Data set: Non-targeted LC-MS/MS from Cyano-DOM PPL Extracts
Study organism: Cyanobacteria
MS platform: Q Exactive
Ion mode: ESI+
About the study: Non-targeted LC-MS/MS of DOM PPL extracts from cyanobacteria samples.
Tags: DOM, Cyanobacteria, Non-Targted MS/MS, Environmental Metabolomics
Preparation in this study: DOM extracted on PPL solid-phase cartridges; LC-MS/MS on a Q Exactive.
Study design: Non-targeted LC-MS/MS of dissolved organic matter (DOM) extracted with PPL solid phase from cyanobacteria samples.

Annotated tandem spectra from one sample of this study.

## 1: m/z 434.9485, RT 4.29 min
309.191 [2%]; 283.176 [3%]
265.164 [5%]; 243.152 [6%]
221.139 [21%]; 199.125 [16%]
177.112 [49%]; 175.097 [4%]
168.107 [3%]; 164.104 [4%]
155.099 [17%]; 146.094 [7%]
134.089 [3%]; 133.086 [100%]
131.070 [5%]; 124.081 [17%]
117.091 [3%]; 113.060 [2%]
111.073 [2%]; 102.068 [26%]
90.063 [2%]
Unknown.

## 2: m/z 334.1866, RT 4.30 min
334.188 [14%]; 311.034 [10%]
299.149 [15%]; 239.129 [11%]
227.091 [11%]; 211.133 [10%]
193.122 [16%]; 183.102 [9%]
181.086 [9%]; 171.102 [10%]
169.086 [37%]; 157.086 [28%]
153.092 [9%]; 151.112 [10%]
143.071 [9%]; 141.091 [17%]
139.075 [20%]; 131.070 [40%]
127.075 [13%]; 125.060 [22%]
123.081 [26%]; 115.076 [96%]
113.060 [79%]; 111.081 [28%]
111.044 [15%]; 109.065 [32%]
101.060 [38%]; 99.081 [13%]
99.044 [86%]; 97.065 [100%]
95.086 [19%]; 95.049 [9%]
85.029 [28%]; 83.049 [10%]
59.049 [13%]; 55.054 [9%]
Likely formula C15H24O7 ([M+NH4]+, ion C15H28NO7+). Confidence 0.93.
Assigned peaks: 55.054: C4H7+ | 59.049: C3H7O+ | 83.049: C5H7O+ | 85.029: C4H5O2+ | 95.049: C6H7O+ | 95.086: C7H11+ | 97.065: C6H9O+ | 99.044: C5H7O2+ | 99.081: C6H11O+ | 101.060: C5H9O2+ | 109.065: C7H9O+ | 111.044: C6H7O2+ | 111.081: C7H11O+ | 113.060: C6H9O2+ | 115.076: C6H11O2+ | 123.081: C8H11O+ | 125.060: C7H9O2+ | 127.075: C7H11O2+ | 131.070: C6H11O3+ | 139.075: C8H11O2+ | 141.091: C8H13O2+ | 143.071: C7H11O3+ | 151.112: C10H15O+ | 153.092: C9H13O2+ | 157.086: C8H13O3+ | 169.086: C9H13O3+ | 171.102: C9H15O3+ | 181.086: C10H13O3+ | 183.102: C10H15O3+ | 193.122: C12H17O2+ | 211.133: C12H19O3+ | 239.129: C13H19O4+ | 299.149: C15H23O6+ | 334.188: precursor

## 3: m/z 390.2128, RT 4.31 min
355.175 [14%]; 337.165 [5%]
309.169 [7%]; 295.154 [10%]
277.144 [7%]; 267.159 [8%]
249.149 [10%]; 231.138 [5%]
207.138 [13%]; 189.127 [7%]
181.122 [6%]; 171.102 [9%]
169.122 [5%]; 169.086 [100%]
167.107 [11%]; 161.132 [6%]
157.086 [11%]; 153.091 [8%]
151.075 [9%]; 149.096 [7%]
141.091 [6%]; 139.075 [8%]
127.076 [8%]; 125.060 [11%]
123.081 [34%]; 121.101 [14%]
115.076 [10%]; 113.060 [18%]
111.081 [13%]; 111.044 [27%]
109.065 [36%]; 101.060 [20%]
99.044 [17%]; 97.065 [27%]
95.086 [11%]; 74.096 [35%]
Composition C18H32NO8+; not identified further. Confidence 0.91.
Assigned peaks: 95.086: C7H11+ | 97.065: C6H9O+ | 99.044: C5H7O2+ | 101.060: C5H9O2+ | 109.065: C7H9O+ | 111.044: C6H7O2+ | 111.081: C7H11O+ | 113.060: C6H9O2+ | 115.076: C6H11O2+ | 121.101: C9H13+ | 123.081: C8H11O+ | 125.060: C7H9O2+ | 127.076: C7H11O2+ | 139.075: C8H11O2+ | 141.091: C8H13O2+ | 149.096: C10H13O+ | 151.075: C9H11O2+ | 153.091: C9H13O2+ | 157.086: C8H13O3+ | 161.132: C12H17+ | 167.107: C10H15O2+ | 169.086: C9H13O3+ | 169.122: C10H17O2+ | 171.102: C9H15O3+ | 181.122: C11H17O2+ | 189.127: C13H17O+ | 207.138: C13H19O2+ | 231.138: C15H19O2+ | 249.149: C15H21O3+ | 267.159: C15H23O4+ | 277.144: C16H21O4+ | 295.154: C16H23O5+ | 309.169: C17H25O5+ | 337.165: C18H25O6+ | 355.175: C18H27O7+

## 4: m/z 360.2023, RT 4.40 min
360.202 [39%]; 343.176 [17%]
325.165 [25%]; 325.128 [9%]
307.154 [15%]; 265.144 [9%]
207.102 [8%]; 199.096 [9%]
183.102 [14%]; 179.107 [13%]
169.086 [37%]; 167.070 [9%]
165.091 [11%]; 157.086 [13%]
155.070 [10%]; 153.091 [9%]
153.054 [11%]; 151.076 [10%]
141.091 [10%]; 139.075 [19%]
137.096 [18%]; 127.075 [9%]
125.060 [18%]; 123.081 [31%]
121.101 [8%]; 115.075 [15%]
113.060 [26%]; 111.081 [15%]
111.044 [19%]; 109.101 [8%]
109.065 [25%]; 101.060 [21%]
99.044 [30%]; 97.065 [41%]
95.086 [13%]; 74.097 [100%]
Composition C17H30NO7+; not identified further. Confidence 0.97.
Assigned peaks: 95.086: C7H11+ | 97.065: C6H9O+ | 99.044: C5H7O2+ | 101.060: C5H9O2+ | 109.065: C7H9O+ | 109.101: C8H13+ | 111.044: C6H7O2+ | 111.081: C7H11O+ | 113.060: C6H9O2+ | 115.075: C6H11O2+ | 121.101: C9H13+ | 123.081: C8H11O+ | 125.060: C7H9O2+ | 127.075: C7H11O2+ | 137.096: C9H13O+ | 139.075: C8H11O2+ | 141.091: C8H13O2+ | 151.076: C9H11O2+ | 153.054: C8H9O3+ | 153.091: C9H13O2+ | 155.070: C8H11O3+ | 157.086: C8H13O3+ | 165.091: C10H13O2+ | 167.070: C9H11O3+ | 169.086: C9H13O3+ | 179.107: C11H15O2+ | 183.102: C10H15O3+ | 199.096: C10H15O4+ | 265.144: C15H21O4+ | 307.154: C17H23O5+ | 325.165: C17H25O6+ | 343.176: C17H27O7+ | 360.202: precursor

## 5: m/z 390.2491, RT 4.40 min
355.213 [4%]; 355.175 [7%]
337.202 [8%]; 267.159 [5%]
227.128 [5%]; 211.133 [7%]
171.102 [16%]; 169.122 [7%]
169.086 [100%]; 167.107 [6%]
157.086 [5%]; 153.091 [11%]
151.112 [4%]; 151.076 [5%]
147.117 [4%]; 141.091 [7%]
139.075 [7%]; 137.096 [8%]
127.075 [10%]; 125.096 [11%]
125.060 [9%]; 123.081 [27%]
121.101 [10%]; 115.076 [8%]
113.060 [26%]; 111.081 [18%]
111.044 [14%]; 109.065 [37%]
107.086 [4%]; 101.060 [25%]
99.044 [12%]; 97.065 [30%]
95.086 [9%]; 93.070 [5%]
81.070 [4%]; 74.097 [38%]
Composition C19H36NO7+; not identified further. Confidence 0.98.
Assigned peaks: 81.070: C6H9+ | 93.070: C7H9+ | 95.086: C7H11+ | 97.065: C6H9O+ | 99.044: C5H7O2+ | 101.060: C5H9O2+ | 107.086: C8H11+ | 109.065: C7H9O+ | 111.044: C6H7O2+ | 111.081: C7H11O+ | 113.060: C6H9O2+ | 115.076: C6H11O2+ | 121.101: C9H13+ | 123.081: C8H11O+ | 125.060: C7H9O2+ | 125.096: C8H13O+ | 127.075: C7H11O2+ | 137.096: C9H13O+ | 139.075: C8H11O2+ | 141.091: C8H13O2+ | 147.117: C11H15+ | 151.076: C9H11O2+ | 151.112: C10H15O+ | 153.091: C9H13O2+ | 157.086: C8H13O3+ | 167.107: C10H15O2+ | 169.086: C9H13O3+ | 169.122: C10H17O2+ | 171.102: C9H15O3+ | 211.133: C12H19O3+ | 227.128: C12H19O4+ | 337.202: C19H29O5+ | 355.213: C19H31O6+

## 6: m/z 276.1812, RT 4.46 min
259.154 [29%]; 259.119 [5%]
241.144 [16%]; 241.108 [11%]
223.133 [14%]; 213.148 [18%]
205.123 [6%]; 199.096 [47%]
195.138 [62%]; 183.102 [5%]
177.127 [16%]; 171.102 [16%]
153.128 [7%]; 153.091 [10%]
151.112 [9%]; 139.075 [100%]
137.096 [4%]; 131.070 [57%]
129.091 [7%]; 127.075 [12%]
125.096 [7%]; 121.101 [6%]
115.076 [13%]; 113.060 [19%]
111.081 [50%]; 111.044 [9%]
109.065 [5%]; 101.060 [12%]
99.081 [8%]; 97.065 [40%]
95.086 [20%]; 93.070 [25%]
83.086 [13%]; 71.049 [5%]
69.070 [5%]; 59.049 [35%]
Composition C13H26NO5+; not identified further. Confidence 0.97.
Assigned peaks: 59.049: C3H7O+ | 69.070: C5H9+ | 71.049: C4H7O+ | 83.086: C6H11+ | 93.070: C7H9+ | 95.086: C7H11+ | 97.065: C6H9O+ | 99.081: C6H11O+ | 101.060: C5H9O2+ | 109.065: C7H9O+ | 111.044: C6H7O2+ | 111.081: C7H11O+ | 113.060: C6H9O2+ | 115.076: C6H11O2+ | 121.101: C9H13+ | 125.096: C8H13O+ | 127.075: C7H11O2+ | 129.091: C7H13O2+ | 131.070: C6H11O3+ | 137.096: C9H13O+ | 139.075: C8H11O2+ | 151.112: C10H15O+ | 153.128: C10H17O+ | 171.102: C9H15O3+ | 177.127: C12H17O+ | 183.102: C10H15O3+ | 195.138: C12H19O2+ | 199.096: C10H15O4+ | 205.123: C13H17O2+ | 213.148: C12H21O3+ | 223.133: C13H19O3+ | 241.144: C13H21O4+ | 259.154: C13H23O5+

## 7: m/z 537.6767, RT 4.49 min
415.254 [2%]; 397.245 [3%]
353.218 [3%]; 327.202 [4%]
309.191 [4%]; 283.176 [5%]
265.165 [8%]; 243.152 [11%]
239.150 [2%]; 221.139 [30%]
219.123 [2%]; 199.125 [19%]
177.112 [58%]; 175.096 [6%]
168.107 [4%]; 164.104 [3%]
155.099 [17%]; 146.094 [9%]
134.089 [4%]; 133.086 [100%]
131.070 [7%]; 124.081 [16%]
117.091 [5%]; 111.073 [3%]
No annotation.

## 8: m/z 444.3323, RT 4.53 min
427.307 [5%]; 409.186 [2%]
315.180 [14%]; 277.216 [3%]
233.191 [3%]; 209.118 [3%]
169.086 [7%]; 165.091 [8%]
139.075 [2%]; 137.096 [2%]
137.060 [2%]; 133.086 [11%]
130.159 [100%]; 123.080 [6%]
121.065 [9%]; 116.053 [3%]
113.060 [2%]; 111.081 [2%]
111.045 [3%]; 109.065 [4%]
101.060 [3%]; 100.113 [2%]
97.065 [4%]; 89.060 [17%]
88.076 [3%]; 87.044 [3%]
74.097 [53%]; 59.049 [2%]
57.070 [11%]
Composition C24H46NO6+; not identified further. Confidence 0.98.
Assigned peaks: 57.070: C4H9+ | 97.065: C6H9O+ | 109.065: C7H9O+ | 121.065: C8H9O+ | 123.080: C8H11O+ | 165.091: C10H13O2+ | 169.086: C9H13O3+ | 315.180: C16H27O6+ | 427.307: C24H43O6+

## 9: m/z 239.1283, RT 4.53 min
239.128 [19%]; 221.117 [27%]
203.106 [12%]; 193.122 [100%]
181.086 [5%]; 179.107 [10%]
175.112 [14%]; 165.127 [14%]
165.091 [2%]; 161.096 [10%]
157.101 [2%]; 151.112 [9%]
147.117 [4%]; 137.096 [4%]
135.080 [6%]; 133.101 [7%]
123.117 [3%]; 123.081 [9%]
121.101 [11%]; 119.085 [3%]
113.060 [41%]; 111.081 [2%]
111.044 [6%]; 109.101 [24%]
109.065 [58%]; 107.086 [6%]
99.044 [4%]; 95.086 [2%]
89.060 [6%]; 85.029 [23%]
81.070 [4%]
Composition C13H19O4+; not identified further. Confidence 1.00.
Assigned peaks: 81.070: C6H9+ | 85.029: C4H5O2+ | 89.060: C4H9O2+ | 107.086: C8H11+ | 109.065: C7H9O+ | 109.101: C8H13+ | 111.044: C6H7O2+ | 113.060: C6H9O2+ | 121.101: C9H13+ | 123.081: C8H11O+ | 135.080: C9H11O+ | 147.117: C11H15+ | 151.112: C10H15O+ | 161.096: C11H13O+ | 165.127: C11H17O+ | 175.112: C12H15O+ | 179.107: C11H15O2+ | 181.086: C10H13O3+ | 193.122: C12H17O2+ | 203.106: C13H15O2+ | 221.117: C13H17O3+ | 239.128: precursor

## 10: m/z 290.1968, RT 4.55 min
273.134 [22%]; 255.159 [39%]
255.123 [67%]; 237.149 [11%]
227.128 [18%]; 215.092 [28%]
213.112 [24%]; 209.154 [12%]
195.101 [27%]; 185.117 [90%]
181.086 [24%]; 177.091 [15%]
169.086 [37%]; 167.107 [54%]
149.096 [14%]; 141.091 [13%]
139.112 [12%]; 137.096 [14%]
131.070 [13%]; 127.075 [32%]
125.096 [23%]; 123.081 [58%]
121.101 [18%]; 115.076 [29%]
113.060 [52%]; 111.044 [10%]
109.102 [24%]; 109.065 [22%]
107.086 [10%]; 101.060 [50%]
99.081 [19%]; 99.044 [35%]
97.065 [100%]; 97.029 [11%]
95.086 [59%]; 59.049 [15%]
Likely formula C14H24O5 ([M+NH4]+, ion C14H28NO5+). Confidence 0.90.
Assigned peaks: 59.049: C3H7O+ | 95.086: C7H11+ | 97.029: C5H5O2+ | 97.065: C6H9O+ | 99.044: C5H7O2+ | 99.081: C6H11O+ | 101.060: C5H9O2+ | 107.086: C8H11+ | 109.065: C7H9O+ | 109.102: C8H13+ | 111.044: C6H7O2+ | 113.060: C6H9O2+ | 115.076: C6H11O2+ | 121.101: C9H13+ | 123.081: C8H11O+ | 125.096: C8H13O+ | 127.075: C7H11O2+ | 131.070: C6H11O3+ | 137.096: C9H13O+ | 139.112: C9H15O+ | 141.091: C8H13O2+ | 149.096: C10H13O+ | 177.091: C11H13O2+ | 185.117: C10H17O3+ | 195.101: C11H15O3+ | 209.154: C13H21O2+ | 213.112: C11H17O4+ | 227.128: C12H19O4+ | 237.149: C14H21O3+ | 255.159: C14H23O4+

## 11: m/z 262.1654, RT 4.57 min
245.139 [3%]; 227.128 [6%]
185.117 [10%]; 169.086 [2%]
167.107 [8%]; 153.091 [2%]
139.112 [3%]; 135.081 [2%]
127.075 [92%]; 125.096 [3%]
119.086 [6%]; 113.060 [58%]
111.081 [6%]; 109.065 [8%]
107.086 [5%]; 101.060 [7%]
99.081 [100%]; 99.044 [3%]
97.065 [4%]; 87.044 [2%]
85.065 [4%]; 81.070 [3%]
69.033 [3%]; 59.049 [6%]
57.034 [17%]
Likely formula C12H20O5 ([M+NH4]+, ion C12H24NO5+). Confidence 0.96.
Assigned peaks: 57.034: C3H5O+ | 59.049: C3H7O+ | 99.081: C6H11O+ | 101.060: C5H9O2+ | 107.086: C8H11+ | 109.065: C7H9O+ | 111.081: C7H11O+ | 113.060: C6H9O2+ | 119.086: C9H11+ | 127.075: C7H11O2+ | 167.107: C10H15O2+ | 185.117: C10H17O3+ | 227.128: C12H19O4+

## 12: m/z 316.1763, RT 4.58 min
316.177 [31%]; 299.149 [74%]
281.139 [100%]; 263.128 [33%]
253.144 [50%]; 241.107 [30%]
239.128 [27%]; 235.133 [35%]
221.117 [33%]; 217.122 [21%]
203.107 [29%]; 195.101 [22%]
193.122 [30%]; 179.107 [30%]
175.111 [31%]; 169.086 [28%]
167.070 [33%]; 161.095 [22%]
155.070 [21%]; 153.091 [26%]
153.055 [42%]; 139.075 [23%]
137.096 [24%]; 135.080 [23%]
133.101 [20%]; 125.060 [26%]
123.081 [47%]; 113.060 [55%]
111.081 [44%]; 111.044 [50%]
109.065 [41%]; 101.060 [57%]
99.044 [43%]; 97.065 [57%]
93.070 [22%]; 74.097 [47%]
Composition C15H26NO6+; not identified further. Confidence 1.00.
Assigned peaks: 93.070: C7H9+ | 97.065: C6H9O+ | 99.044: C5H7O2+ | 101.060: C5H9O2+ | 109.065: C7H9O+ | 111.044: C6H7O2+ | 111.081: C7H11O+ | 113.060: C6H9O2+ | 123.081: C8H11O+ | 125.060: C7H9O2+ | 135.080: C9H11O+ | 137.096: C9H13O+ | 139.075: C8H11O2+ | 153.055: C8H9O3+ | 153.091: C9H13O2+ | 155.070: C8H11O3+ | 161.095: C11H13O+ | 167.070: C9H11O3+ | 169.086: C9H13O3+ | 175.111: C12H15O+ | 179.107: C11H15O2+ | 193.122: C12H17O2+ | 195.101: C11H15O3+ | 203.107: C13H15O2+ | 217.122: C14H17O2+ | 221.117: C13H17O3+ | 235.133: C14H19O3+ | 239.128: C13H19O4+ | 241.107: C12H17O5+ | 253.144: C14H21O4+ | 263.128: C15H19O4+ | 281.139: C15H21O5+ | 299.149: C15H23O6+ | 316.177: precursor

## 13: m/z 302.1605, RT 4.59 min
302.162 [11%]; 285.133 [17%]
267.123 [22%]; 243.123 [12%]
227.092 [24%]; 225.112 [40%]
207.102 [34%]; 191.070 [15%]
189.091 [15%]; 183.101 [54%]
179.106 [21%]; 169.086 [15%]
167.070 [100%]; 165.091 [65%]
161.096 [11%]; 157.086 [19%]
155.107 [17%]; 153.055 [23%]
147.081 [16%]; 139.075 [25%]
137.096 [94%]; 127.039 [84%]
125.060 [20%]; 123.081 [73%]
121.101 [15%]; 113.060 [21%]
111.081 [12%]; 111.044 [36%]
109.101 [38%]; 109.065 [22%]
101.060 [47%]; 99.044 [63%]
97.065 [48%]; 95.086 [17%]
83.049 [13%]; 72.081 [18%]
Likely formula C14H20O6 ([M+NH4]+, ion C14H24NO6+). Confidence 0.99.
Assigned peaks: 83.049: C5H7O+ | 95.086: C7H11+ | 97.065: C6H9O+ | 99.044: C5H7O2+ | 101.060: C5H9O2+ | 109.065: C7H9O+ | 109.101: C8H13+ | 111.044: C6H7O2+ | 111.081: C7H11O+ | 113.060: C6H9O2+ | 121.101: C9H13+ | 123.081: C8H11O+ | 125.060: C7H9O2+ | 127.039: C6H7O3+ | 137.096: C9H13O+ | 139.075: C8H11O2+ | 147.081: C10H11O+ | 153.055: C8H9O3+ | 155.107: C9H15O2+ | 157.086: C8H13O3+ | 161.096: C11H13O+ | 165.091: C10H13O2+ | 167.070: C9H11O3+ | 169.086: C9H13O3+ | 179.106: C11H15O2+ | 183.101: C10H15O3+ | 189.091: C12H13O2+ | 191.070: C11H11O3+ | 207.102: C12H15O3+ | 225.112: C12H17O4+ | 227.092: C11H15O5+ | 243.123: C12H19O5+ | 267.123: C14H19O5+ | 285.133: C14H21O6+ | 302.162: precursor

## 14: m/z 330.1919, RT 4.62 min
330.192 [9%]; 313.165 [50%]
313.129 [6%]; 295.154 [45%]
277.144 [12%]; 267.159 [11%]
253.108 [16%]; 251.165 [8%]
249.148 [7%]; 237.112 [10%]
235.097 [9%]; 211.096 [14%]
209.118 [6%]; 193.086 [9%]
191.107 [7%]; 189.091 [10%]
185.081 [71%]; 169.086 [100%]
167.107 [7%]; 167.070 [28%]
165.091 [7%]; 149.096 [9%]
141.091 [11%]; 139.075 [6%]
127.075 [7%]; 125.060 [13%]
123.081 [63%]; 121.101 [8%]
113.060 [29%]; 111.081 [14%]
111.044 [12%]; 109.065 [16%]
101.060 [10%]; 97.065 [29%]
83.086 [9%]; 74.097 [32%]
Composition C16H28NO6+; not identified further. Confidence 1.00.
Assigned peaks: 83.086: C6H11+ | 97.065: C6H9O+ | 101.060: C5H9O2+ | 109.065: C7H9O+ | 111.044: C6H7O2+ | 111.081: C7H11O+ | 113.060: C6H9O2+ | 121.101: C9H13+ | 123.081: C8H11O+ | 125.060: C7H9O2+ | 127.075: C7H11O2+ | 139.075: C8H11O2+ | 141.091: C8H13O2+ | 149.096: C10H13O+ | 165.091: C10H13O2+ | 167.070: C9H11O3+ | 167.107: C10H15O2+ | 169.086: C9H13O3+ | 185.081: C9H13O4+ | 209.118: C12H17O3+ | 211.096: C11H15O4+ | 235.097: C13H15O4+ | 237.112: C13H17O4+ | 249.148: C15H21O3+ | 251.165: C15H23O3+ | 253.108: C13H17O5+ | 267.159: C15H23O4+ | 277.144: C16H21O4+ | 295.154: C16H23O5+ | 313.165: C16H25O6+ | 330.192: precursor

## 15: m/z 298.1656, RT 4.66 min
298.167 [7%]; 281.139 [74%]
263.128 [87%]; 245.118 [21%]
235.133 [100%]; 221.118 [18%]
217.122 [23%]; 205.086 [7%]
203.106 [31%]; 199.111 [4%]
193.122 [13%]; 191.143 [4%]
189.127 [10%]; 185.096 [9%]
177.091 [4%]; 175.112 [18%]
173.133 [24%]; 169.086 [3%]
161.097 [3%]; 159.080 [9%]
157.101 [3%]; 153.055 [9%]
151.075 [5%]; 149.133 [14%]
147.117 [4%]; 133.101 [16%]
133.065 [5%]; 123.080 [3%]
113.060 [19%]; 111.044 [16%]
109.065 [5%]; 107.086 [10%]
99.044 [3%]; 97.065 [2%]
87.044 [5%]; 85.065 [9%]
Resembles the [M+NH4]+ spectrum of Ambrosic acid (C=C(C(=O)O)C1CC2(C)C(=O)CCC23OC1CC3C, m/z 282.1700); the precursor differs by +O. Ion C15H24NO5+, neutral C15H20O5. The formula is firmer than the structure.
Assigned peaks: 85.065: C5H9O+ | 97.065: C6H9O+ | 99.044: C5H7O2+ | 107.086: C8H11+ | 109.065: C7H9O+ | 123.080: C8H11O+ | 147.117: C11H15+ | 157.101: C12H13+ | 159.080: C11H11O+ | 161.097: C11H13O+ | 173.133: C13H17+ | 175.112: C12H15O+ | 177.091: C11H13O2+ | 185.096: C13H13O+ | 189.127: C13H17O+ | 191.143: C13H19O+ | 193.122: C12H17O2+ | 199.111: C14H15O+ | 203.106: C13H15O2+ | 217.122: C14H17O2+ | 235.133: C14H19O3+ | 245.118: C15H17O3+ | 263.128: C15H19O4+ | 281.139: C15H21O5+ | 298.167: precursor

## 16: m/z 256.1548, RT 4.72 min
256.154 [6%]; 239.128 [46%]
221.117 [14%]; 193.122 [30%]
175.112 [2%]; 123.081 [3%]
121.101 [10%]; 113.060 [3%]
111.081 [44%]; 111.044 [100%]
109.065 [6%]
Composition C13H22NO4+; not identified further. Confidence 1.00.
Assigned peaks: 109.065: C7H9O+ | 111.044: C6H7O2+ | 111.081: C7H11O+ | 121.101: C9H13+ | 193.122: C12H17O2+ | 221.117: C13H17O3+ | 239.128: C13H19O4+ | 256.154: precursor

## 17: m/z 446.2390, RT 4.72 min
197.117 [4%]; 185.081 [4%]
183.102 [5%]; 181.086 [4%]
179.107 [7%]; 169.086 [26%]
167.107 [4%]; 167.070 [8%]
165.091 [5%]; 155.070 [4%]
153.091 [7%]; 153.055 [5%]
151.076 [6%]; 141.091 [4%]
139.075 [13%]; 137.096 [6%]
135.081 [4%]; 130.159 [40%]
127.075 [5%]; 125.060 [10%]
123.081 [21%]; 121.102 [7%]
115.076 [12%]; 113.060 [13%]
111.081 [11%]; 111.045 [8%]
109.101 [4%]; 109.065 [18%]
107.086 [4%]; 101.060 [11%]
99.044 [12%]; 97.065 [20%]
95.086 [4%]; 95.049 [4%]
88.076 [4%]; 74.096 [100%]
Composition C21H36NO9+; not identified further. Confidence 0.97.
Assigned peaks: 95.049: C6H7O+ | 95.086: C7H11+ | 97.065: C6H9O+ | 99.044: C5H7O2+ | 101.060: C5H9O2+ | 109.065: C7H9O+ | 111.045: C6H7O2+ | 111.081: C7H11O+ | 113.060: C6H9O2+ | 115.076: C6H11O2+ | 121.102: C9H13+ | 123.081: C8H11O+ | 125.060: C7H9O2+ | 127.075: C7H11O2+ | 135.081: C9H11O+ | 137.096: C9H13O+ | 139.075: C8H11O2+ | 141.091: C8H13O2+ | 151.076: C9H11O2+ | 153.055: C8H9O3+ | 153.091: C9H13O2+ | 155.070: C8H11O3+ | 165.091: C10H13O2+ | 167.070: C9H11O3+ | 167.107: C10H15O2+ | 169.086: C9H13O3+ | 179.107: C11H15O2+ | 181.086: C10H13O3+ | 183.102: C10H15O3+ | 185.081: C9H13O4+

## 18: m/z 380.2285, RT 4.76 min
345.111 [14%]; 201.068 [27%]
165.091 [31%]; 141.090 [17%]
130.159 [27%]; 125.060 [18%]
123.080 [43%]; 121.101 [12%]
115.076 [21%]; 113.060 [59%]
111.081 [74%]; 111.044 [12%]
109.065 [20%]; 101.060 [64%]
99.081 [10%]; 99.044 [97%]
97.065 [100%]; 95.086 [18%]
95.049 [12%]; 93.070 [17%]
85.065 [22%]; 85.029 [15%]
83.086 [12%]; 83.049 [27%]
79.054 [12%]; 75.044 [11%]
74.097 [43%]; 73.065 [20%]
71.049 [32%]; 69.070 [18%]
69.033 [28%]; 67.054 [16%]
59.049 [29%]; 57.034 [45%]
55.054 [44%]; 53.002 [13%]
Composition C17H34NO8+; not identified further. Confidence 0.97.
Assigned peaks: 53.002: C3HO+ | 55.054: C4H7+ | 57.034: C3H5O+ | 59.049: C3H7O+ | 67.054: C5H7+ | 69.033: C4H5O+ | 69.070: C5H9+ | 71.049: C4H7O+ | 73.065: C4H9O+ | 75.044: C3H7O2+ | 79.054: C6H7+ | 83.049: C5H7O+ | 83.086: C6H11+ | 85.029: C4H5O2+ | 85.065: C5H9O+ | 93.070: C7H9+ | 95.049: C6H7O+ | 95.086: C7H11+ | 97.065: C6H9O+ | 99.044: C5H7O2+ | 99.081: C6H11O+ | 101.060: C5H9O2+ | 109.065: C7H9O+ | 111.044: C6H7O2+ | 111.081: C7H11O+ | 113.060: C6H9O2+ | 115.076: C6H11O2+ | 121.101: C9H13+ | 123.080: C8H11O+ | 125.060: C7H9O2+ | 141.090: C8H13O2+ | 165.091: C10H13O2+
